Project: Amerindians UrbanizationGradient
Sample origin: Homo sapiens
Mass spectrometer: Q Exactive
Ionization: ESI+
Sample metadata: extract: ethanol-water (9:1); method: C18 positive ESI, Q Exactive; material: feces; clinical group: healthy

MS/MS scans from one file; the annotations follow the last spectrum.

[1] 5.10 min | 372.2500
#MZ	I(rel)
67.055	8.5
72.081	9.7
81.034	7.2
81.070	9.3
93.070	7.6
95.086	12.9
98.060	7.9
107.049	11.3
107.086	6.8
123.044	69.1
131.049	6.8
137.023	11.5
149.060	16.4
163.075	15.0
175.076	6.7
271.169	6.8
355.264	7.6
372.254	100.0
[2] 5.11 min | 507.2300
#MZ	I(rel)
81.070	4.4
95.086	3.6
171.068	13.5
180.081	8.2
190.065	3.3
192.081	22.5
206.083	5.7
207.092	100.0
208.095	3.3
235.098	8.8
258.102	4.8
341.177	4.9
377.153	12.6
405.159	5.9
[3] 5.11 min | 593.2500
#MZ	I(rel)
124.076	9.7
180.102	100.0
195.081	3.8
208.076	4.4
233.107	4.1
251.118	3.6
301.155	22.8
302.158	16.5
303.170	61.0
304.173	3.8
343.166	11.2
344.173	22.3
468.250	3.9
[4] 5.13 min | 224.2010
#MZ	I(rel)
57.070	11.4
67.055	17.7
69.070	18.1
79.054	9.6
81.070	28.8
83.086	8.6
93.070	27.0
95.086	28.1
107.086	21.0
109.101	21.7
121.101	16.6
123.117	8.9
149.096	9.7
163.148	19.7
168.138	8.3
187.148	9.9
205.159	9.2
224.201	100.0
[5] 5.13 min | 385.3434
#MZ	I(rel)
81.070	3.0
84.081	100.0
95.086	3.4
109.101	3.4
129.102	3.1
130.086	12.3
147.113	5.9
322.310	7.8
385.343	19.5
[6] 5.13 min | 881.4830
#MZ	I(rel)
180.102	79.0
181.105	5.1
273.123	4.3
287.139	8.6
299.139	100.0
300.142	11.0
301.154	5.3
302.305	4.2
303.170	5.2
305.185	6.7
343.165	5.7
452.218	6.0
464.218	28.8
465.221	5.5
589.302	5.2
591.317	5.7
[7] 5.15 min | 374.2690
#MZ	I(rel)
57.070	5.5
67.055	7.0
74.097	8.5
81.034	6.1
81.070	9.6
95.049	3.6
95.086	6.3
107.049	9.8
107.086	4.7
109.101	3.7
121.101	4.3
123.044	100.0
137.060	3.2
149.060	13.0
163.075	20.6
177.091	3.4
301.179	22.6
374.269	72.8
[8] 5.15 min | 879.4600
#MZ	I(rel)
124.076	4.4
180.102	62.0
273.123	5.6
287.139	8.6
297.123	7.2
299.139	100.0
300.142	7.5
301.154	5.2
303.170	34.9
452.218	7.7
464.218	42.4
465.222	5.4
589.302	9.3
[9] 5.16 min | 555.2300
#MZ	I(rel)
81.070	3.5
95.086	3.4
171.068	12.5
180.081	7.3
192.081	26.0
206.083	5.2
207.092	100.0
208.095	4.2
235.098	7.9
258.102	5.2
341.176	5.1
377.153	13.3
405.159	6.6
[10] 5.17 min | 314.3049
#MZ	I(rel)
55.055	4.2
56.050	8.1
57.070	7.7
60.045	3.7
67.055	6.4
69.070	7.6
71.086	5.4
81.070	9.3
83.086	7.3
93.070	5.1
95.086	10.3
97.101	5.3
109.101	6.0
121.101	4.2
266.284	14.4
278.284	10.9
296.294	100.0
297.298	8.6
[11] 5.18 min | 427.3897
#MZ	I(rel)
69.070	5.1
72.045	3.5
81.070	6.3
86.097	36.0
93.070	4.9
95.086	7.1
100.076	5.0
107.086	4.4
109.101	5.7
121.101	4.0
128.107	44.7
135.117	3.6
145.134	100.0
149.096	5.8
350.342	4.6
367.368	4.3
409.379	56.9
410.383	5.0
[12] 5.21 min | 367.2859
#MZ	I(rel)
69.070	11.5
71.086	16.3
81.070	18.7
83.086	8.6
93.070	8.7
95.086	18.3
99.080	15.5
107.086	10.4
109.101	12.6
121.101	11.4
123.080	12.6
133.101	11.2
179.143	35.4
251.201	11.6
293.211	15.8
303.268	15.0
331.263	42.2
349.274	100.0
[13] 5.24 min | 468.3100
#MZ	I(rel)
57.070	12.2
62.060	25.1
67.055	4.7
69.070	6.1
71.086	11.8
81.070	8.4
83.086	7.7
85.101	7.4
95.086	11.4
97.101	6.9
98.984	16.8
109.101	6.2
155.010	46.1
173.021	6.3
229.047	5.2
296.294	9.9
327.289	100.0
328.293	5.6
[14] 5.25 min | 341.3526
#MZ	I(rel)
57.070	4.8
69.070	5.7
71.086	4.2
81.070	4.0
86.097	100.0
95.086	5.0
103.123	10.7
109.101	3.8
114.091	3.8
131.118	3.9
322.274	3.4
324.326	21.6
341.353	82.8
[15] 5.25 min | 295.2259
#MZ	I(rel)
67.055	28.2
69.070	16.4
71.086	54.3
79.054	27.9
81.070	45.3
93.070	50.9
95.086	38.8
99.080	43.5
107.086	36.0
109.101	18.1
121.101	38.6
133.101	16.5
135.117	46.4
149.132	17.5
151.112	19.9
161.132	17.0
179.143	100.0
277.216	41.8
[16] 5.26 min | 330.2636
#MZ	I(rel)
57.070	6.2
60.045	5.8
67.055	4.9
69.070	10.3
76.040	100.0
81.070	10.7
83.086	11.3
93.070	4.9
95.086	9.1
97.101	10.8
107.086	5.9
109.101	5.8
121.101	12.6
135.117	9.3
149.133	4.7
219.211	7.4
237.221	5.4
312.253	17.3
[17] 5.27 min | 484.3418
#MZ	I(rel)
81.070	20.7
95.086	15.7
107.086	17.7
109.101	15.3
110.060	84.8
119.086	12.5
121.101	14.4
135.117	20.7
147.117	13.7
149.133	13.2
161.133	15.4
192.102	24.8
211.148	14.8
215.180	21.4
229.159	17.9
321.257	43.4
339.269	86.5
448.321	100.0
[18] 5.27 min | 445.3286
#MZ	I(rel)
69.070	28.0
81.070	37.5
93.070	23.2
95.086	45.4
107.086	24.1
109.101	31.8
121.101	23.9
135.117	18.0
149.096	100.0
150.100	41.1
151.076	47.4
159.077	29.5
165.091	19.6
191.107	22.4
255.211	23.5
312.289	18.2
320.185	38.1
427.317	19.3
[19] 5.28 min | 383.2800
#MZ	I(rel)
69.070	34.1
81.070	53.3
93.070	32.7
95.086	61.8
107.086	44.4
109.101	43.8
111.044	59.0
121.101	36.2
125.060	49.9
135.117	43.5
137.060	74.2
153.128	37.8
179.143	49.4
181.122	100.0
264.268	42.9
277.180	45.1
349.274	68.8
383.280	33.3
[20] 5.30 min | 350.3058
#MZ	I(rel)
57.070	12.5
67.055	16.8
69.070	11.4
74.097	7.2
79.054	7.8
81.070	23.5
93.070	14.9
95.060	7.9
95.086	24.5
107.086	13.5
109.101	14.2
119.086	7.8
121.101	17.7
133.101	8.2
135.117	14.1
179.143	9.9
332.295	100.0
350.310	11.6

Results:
1 (372.2500): Main product ions: 163.075 C10H11O2+, 149.060 C9H9O2+, 123.044 C7H7O2+, 95.086 C7H11+. Likely formula C23H33NO3 ([M+H]+, ion C23H34NO3+). Likely class: Phenols.
Chance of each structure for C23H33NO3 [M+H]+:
  CC(C)CNC(=O)C=CC=CCCCCCCC=Cc1ccc(O)c(O)c1 (in silico), p=18%
  CC(C)CNC(=O)C=CCCCCCCCC=Cc1ccc2c(c1)OCO2, p=3%
  not listed, p=79%
2 (507.2300): [M+H]+ of C27H31ClN6O2; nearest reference CCCCC(=O)OCc1c(Cl)nc(CCCC)n1Cc1ccc(-c2ccccc2-c2nnn[nH]2)cc1, or a close isomer.
3 (593.2500): Unknown.
4 (224.2010): Likely formula C14H25NO ([M+H]+, ion C14H26NO+).
5 (385.3434): Likely formula C22H44N2O3 ([M+H]+, ion C22H45N2O3+).
Chance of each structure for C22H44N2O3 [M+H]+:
  2-amino-6-(hexadecanoylamino)hexanoic acid, CCCCCCCCCCCCCCCC(=O)NCCCCC(N)C(=O)O, p=18%
  Lys-C16:0, CCCCCCCCCCCCCCCC(=O)NC(CCCCN)C(=O)O, p=12%
  not listed, p=70%
6 (881.4830): Unassigned.
7 (374.2690): Ion formula C23H36NO3+; adduct and structure open.
8 (879.4600): Unassigned.
9 (555.2300): Unassigned.
10 (314.3049): Peaks explained: 296.294 C19H38NO+, 278.284 C19H36N+, 266.284 C18H36N+. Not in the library, but it fragments like SPB 17:1;O2 offset by +28.0313 = +C2H4. That gives C19H39NO2 ([M+H]+). Probably C2H4 more (chain two carbons longer, or two methyls); the site is not known. The scaffold is a hypothesis.
11 (427.3897): Likely formula C25H50N2O3 ([M+H]+, ion C25H51N2O3+).
Chance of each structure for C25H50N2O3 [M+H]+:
  CCCCCCC(O)CCCCCCCCCCC(=O)NCCCCCNC(C)=O (in silico), p=13%
  not listed, p=87%
12 (367.2859): Assigned ions: 349.274 C22H37O3+, 331.263 C22H35O2+. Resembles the [M+H]+ spectrum of FA 18:2;O (m/z 297.2424); the precursor differs by +C4H6O. So [M+H]+ of C22H38O4. The scaffold is a hypothesis.
13 (468.3100): Fragments: 327.289 C20H39O3+, 155.010 C3H8O5P+, 98.984 H4O4P+, 71.086 C5H11+, 62.060 C2H8NO+, 57.070 C4H9+. Level 3: LPE 17:0 | C22H46NO7P | [M+H]+.
14 (341.3526): Likely formula C21H44N2O ([M+H]+, ion C21H45N2O+).
Chance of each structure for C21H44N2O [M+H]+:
  N-(5-aminopentyl)hexadecanamide, CCCCCCCCCCCCCCCC(=O)NCCCCCN (in silico), p=11%
  not listed, p=89%
15 (295.2259): FA 18:3;O, C18H30O3, [M+H]+ (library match).
16 (330.2636): C18H35NO4, seen as [M+H]+. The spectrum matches 3-hydroxyhexadecanoyl glycine, CCCCCCCCCCCCCC(O)CC(=O)NCC(=O)O (MSI level 2). Chain, branch and double-bond positions are not determined.
17 (484.3418): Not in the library, but it fragments like Phe-HDCA (CC(CCC(=O)NC(Cc1ccccc1)C(=O)O)C1CCC2C3CC(O)C4CC(O)CCC4(C)C3CCC12C) offset by -56.0262 = -C3H4O. So [M+H]+ of C30H45NO4. Treat the relationship as a lead only.
18 (445.3286): Main product ions: 151.076 C9H11O2+, 149.096 C10H13O+, 109.101 C8H13+, 95.086 C7H11+, 81.070 C6H9+, 69.070 C5H9+. Ion formula C28H45O4+; adduct and structure open.
19 (383.2800): Peaks explained: 181.122 C11H17O2+, 137.060 C8H9O2+, 125.060 C7H9O2+, 111.044 C6H7O2+, 95.086 C7H11+, 81.070 C6H9+. Ion formula C22H39O5+; adduct and structure open.
20 (350.3058): Ion formula C22H40NO2+; adduct and structure open.
